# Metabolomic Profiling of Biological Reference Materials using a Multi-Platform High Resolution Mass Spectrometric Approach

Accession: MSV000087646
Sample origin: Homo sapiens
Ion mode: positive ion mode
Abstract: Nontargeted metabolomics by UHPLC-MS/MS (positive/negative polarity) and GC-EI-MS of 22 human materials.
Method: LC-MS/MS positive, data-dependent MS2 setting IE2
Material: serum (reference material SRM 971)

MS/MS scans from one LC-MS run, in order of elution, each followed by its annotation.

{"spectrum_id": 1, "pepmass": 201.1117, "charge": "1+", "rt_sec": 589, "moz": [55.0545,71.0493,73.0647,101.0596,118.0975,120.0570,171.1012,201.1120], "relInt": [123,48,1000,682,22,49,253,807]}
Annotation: Ion formula C10H17O4+; adduct and structure open.
Assigned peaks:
201.1120 = C10H17O4+ precursor
171.1012 = C9H15O3+
101.0596 = C5H9O2+
73.0647 = C4H9O+
71.0493 = C4H7O+
55.0545 = C4H7+

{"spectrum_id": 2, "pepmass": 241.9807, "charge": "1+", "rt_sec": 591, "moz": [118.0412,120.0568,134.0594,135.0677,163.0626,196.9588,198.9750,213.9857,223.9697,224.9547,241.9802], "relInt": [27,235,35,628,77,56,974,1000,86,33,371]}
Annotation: Ion formula C9H9BrNO2+; adduct and structure open.
Structure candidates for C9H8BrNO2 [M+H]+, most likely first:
0.07 7-bromo-6-hydroxy-3,4-dihydro-2H-isoquinolin-1-one, O=C1NCCc2cc(O)c(Br)cc21
0.05 O=C=NCCc1ccc(O)c(Br)c1 (in silico)
0.03 6-bromo-7-hydroxy-3,4-dihydro-2H-isoquinolin-1-one, O=C1NCCc2cc(Br)c(O)cc21
0.85 other
Assigned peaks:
241.9802 = C9H9BrNO2+ precursor
223.9697 = C9H7BrNO+
213.9857 = C8H9BrNO+
198.9750 = C8H8BrO+
196.9588 = C8H6BrO+
135.0677 = C8H9NO+•
120.0568 = C8H8O+•

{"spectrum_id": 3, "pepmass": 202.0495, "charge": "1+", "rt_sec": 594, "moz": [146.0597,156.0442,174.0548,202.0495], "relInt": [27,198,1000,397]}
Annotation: Ion formula C11H8NO3+; adduct and structure open.
Assigned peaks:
202.0495 = C11H8NO3+ precursor
174.0548 = C10H8NO2+
156.0442 = C10H6NO+

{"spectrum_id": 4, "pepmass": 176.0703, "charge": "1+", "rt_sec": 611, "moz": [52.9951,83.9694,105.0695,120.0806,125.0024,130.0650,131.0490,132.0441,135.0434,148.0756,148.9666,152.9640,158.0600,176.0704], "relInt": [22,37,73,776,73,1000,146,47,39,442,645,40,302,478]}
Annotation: Ion formula C10H10NO2+; adduct and structure open.
Assigned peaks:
176.0704 = C10H10NO2+ precursor
158.0600 = C10H8NO+
148.0756 = C9H10NO+
132.0441 = C8H6NO+
131.0490 = C9H7O+
130.0650 = C9H8N+
120.0806 = C8H10N+
105.0695 = C8H9+

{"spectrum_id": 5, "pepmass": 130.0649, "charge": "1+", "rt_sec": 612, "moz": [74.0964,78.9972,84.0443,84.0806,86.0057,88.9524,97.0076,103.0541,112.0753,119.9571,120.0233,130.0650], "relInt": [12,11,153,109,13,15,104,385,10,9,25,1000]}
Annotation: Ion formula C9H8N+; adduct and structure open.
Assigned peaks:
130.0650 = C9H8N+ precursor
103.0541 = C8H7+
